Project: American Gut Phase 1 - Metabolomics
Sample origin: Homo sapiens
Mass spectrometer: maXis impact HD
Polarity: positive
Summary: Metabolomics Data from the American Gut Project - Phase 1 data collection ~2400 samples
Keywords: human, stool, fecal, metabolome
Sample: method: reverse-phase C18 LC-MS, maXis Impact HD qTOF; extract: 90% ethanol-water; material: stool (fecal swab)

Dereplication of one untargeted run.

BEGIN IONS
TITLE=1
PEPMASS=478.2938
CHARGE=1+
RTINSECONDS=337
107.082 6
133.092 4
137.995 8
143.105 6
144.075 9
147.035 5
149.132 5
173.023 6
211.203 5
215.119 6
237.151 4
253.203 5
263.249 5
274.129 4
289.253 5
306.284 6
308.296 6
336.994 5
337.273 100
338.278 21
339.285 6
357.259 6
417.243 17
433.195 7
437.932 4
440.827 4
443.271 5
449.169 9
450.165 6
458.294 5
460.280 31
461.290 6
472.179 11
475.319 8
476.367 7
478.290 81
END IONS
Fragments are those of a lysophosphatidylethanolamine. Mass fits LPE 18:2, C23H44NO7P, as [M+H]+.
Fragment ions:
478.290 = precursor
460.280 = C23H43NO6P+
337.273 = C21H37O3+
289.253 = C20H33O+
149.132 = C11H17+
137.995 = C2H5NO4P+

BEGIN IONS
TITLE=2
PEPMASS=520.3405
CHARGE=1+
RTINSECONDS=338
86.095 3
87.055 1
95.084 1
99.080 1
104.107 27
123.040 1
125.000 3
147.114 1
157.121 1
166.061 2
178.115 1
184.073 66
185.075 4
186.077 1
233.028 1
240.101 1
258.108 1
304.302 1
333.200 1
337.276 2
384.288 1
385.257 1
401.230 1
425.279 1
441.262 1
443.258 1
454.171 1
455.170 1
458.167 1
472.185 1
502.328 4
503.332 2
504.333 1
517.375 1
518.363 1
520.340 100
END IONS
Lipid: LPC 18:2 (C26H50NO7P, [M+H]+).
Fragment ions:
520.340 = precursor
502.328 = C26H49NO6P+
184.073 = C5H15NO4P+
125.000 = C2H6O4P+
104.107 = C5H14NO+

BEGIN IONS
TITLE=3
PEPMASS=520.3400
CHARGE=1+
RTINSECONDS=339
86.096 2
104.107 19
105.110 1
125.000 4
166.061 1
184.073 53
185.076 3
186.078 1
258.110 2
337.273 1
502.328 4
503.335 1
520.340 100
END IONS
Fragments are those of a lysophosphatidylcholine. Mass fits LPC 18:2, C26H50NO7P, as [M+H]+. The chain is known only by its carbons and double bonds.
Fragment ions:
520.340 = precursor
502.328 = C26H49NO6P+
184.073 = C5H15NO4P+
125.000 = C2H6O4P+
104.107 = C5H14NO+
86.096 = C5H12N+

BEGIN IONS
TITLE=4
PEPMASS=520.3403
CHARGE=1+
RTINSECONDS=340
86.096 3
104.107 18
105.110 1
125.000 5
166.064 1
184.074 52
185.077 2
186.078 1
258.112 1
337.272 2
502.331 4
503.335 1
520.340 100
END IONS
Fragments are those of a lysophosphatidylcholine. Mass fits LPC 18:2, C26H50NO7P, as [M+H]+. Double-bond position and branching are not determined.
Fragment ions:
520.340 = precursor
184.074 = C5H15NO4P+
125.000 = C2H6O4P+
104.107 = C5H14NO+
86.096 = C5H12N+

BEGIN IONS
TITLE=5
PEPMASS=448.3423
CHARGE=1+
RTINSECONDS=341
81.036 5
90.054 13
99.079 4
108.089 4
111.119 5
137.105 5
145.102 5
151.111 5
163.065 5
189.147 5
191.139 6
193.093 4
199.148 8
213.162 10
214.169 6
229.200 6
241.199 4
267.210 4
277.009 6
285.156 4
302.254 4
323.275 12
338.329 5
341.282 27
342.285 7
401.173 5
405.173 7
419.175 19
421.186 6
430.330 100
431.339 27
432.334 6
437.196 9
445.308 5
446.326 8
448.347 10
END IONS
The ion is C27H46NO4+. Class: Steroids and steroid derivatives.
Fragment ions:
448.347 = precursor
431.339 = C27H45NO3+•
430.330 = C27H44NO3+
199.148 = C15H19+
189.147 = C10H21O3+
151.111 = C10H15O+
145.102 = C11H13+

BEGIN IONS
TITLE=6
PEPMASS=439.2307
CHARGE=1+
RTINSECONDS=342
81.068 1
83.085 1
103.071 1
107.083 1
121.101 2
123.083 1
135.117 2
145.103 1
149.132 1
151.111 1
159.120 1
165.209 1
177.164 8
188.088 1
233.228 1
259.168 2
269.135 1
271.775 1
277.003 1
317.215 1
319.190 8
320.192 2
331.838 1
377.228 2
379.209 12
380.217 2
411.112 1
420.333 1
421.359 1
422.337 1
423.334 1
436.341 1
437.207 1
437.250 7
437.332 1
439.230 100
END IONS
Likely formula C21H36O8 ([M+Na]+, ion C21H36NaO8+). Class: Carboxylic acids and derivatives.
Fragment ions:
439.230 = precursor
379.209 = C19H32NaO6+
377.228 = C20H34NaO5+
319.190 = C19H27O4+
269.135 = C12H22NaO5+
177.164 = C13H21+
151.111 = C10H15O+
149.132 = C11H17+
135.117 = C10H15+
121.101 = C9H13+
83.085 = C6H11+

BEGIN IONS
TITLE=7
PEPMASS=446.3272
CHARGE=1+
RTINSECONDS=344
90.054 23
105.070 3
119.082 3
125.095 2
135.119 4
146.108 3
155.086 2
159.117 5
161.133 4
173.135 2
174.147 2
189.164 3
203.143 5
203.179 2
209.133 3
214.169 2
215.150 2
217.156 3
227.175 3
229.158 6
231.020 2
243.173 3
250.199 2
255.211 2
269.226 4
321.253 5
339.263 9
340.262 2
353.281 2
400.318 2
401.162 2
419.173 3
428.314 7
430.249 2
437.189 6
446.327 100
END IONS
The ion is C27H44NO4+. Class: Steroids and steroid derivatives.
Fragment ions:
446.327 = precursor
428.314 = C27H42NO3+
340.262 = C23H34NO+
269.226 = C20H29+
255.211 = C19H27+
229.158 = C16H21O+
209.133 = C16H17+
203.179 = C15H23+
203.143 = C14H19O+
189.164 = C14H21+
159.117 = C12H15+
155.086 = C12H11+
125.095 = C8H13O+
105.070 = C8H9+
90.054 = C3H8NO2+

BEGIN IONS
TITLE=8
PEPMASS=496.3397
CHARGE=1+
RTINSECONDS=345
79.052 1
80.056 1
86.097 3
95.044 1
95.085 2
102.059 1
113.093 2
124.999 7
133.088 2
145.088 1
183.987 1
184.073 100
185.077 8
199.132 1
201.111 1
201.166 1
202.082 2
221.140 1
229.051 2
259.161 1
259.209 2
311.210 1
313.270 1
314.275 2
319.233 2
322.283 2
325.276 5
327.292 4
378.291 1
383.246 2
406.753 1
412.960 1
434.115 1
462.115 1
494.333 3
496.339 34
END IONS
The ion is C24H51NO7P+. Class: Glycerophospholipids.
Fragment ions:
184.073 = C5H15NO4P+
124.999 = C2H6O4P+

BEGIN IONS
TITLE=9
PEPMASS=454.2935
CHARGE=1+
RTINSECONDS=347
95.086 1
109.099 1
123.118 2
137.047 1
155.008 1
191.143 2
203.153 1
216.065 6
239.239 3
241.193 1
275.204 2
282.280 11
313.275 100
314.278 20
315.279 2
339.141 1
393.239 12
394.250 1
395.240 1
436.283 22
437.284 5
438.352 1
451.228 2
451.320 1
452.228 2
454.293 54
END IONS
LPE 16:0, C21H44NO7P, [M+H]+; lysophosphatidylethanolamine by its class-specific fragments.
Fragment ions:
454.293 = precursor
436.283 = C21H43NO6P+
393.239 = C19H38O6P+

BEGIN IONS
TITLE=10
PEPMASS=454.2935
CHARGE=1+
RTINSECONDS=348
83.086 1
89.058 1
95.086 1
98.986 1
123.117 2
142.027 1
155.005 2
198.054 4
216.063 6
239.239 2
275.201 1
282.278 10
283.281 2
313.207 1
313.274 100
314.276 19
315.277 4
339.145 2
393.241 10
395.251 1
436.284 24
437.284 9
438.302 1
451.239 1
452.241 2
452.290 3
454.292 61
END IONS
lysophosphatidylethanolamine; LPE 16:0; C21H44NO7P; [M+H]+. The spectrum gives chain length, not branching or attachment site.
Fragment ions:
454.292 = precursor
393.241 = C19H38O6P+
313.274 = C19H37O3+
282.278 = C18H36NO+
216.063 = C5H15NO6P+

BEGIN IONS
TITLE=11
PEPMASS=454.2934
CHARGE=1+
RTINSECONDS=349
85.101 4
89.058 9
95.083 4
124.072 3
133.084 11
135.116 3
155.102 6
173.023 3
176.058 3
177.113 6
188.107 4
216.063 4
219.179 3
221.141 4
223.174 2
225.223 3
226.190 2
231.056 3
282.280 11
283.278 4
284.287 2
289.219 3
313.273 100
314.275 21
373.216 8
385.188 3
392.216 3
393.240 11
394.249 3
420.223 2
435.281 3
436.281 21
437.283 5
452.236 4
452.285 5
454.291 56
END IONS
Level 3: LPE 16:0 | C21H44NO7P | [M+H]+.
Fragment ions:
454.291 = precursor
436.281 = C21H43NO6P+
393.240 = C19H38O6P+
313.273 = C19H37O3+
216.063 = C5H15NO6P+
85.101 = C6H13+

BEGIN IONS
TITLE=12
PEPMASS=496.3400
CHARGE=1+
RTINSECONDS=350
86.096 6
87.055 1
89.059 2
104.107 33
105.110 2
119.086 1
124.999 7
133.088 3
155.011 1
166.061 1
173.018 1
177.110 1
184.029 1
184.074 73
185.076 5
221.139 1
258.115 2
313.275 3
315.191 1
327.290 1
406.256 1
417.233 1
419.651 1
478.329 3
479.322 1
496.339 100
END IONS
Level 3: LPC 16:0 | C24H50NO7P | [M+H]+.
Fragment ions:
496.339 = precursor
478.329 = C24H49NO6P+
184.074 = C5H15NO4P+
124.999 = C2H6O4P+
104.107 = C5H14NO+
86.096 = C5H12N+

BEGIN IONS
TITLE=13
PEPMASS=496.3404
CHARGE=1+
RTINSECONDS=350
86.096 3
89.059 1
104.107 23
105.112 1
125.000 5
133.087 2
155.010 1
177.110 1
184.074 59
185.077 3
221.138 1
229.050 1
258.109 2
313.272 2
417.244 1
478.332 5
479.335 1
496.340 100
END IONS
Lipid: LPC 16:0 (C24H50NO7P, [M+H]+). The spectrum gives chain length, not branching or attachment site.
Fragment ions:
496.340 = precursor
184.074 = C5H15NO4P+
125.000 = C2H6O4P+
104.107 = C5H14NO+
86.096 = C5H12N+

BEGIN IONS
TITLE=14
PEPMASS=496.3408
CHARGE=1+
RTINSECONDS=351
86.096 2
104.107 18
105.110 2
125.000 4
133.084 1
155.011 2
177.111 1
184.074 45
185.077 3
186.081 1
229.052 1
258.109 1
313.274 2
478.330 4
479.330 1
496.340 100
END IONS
Level 3: LPC 16:0 | C24H50NO7P | [M+H]+. Branching and the place of the chain on the backbone are not determined.
Fragment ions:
496.340 = precursor
478.330 = C24H49NO6P+
313.274 = C19H37O3+
184.074 = C5H15NO4P+
125.000 = C2H6O4P+
104.107 = C5H14NO+
86.096 = C5H12N+

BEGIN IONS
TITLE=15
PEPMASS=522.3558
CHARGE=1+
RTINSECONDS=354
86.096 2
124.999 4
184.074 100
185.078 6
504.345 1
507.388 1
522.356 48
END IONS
The ion is C26H53NO7P+. Class: Glycerophospholipids.
Fragment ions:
522.356 = precursor
184.074 = C5H15NO4P+
124.999 = C2H6O4P+

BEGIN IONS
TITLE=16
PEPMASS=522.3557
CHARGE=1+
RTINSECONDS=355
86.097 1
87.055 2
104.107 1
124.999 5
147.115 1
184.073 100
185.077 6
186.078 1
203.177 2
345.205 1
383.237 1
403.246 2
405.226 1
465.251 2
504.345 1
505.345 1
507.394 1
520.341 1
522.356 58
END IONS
The ion is C26H53NO7P+. Class: Glycerophospholipids.
Fragment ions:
522.356 = precursor
184.073 = C5H15NO4P+
124.999 = C2H6O4P+

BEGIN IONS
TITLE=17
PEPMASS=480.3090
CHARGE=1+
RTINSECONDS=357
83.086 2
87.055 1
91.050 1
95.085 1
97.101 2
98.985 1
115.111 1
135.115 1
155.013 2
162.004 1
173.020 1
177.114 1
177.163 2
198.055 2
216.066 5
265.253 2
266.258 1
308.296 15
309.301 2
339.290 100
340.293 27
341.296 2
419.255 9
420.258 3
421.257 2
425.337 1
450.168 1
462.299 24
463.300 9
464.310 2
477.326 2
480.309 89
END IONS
Level 3: LPE 18:1 | C23H46NO7P | [M+H]+. Double-bond position and branching are not determined.
Fragment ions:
480.309 = precursor
462.299 = C23H45NO6P+
419.255 = C21H40O6P+
339.290 = C21H39O3+

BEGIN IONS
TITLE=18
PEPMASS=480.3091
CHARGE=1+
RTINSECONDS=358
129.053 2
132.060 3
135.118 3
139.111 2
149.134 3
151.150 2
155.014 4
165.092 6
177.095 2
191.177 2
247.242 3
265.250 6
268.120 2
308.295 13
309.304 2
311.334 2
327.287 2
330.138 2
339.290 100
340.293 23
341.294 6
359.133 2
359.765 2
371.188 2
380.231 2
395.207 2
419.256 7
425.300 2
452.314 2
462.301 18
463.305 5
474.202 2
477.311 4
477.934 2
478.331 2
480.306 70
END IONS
lysophosphatidylethanolamine; LPE 18:1; C23H46NO7P; [M+H]+. The chain is known only by its carbons and double bonds.
Fragment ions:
480.306 = precursor
419.256 = C21H40O6P+
339.290 = C21H39O3+
308.295 = C20H38NO+
165.092 = C10H13O2+
